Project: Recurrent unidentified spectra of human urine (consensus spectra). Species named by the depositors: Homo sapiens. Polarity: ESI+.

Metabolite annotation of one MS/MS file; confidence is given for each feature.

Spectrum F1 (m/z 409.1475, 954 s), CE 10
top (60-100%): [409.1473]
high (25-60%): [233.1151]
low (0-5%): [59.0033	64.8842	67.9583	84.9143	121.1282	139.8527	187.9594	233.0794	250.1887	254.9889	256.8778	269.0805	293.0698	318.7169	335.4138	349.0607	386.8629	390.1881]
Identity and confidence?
Composition C18H26NaO9+; not identified further. Another ion of the same compound would help confirm this. (p = 0.95)

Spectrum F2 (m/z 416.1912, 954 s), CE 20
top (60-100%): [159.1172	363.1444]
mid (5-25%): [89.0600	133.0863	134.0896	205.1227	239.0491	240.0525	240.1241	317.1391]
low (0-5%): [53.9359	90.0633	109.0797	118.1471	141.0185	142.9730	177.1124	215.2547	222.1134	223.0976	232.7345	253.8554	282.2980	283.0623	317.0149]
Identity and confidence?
C19H30NO9+; most likely C19H26O9 as [M+NH4]+. No structure assigned. (p = 0.93)

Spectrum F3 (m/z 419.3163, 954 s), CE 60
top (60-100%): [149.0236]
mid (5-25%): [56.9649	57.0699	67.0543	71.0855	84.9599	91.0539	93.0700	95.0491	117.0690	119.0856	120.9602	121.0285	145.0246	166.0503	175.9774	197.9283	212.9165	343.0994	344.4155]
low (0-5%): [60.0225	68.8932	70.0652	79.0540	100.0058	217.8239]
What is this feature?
C26H43O4+; most likely C26H42O4 as [M+H]+. No structure assigned. Class: Benzene and substituted derivatives. (p = 0.90)
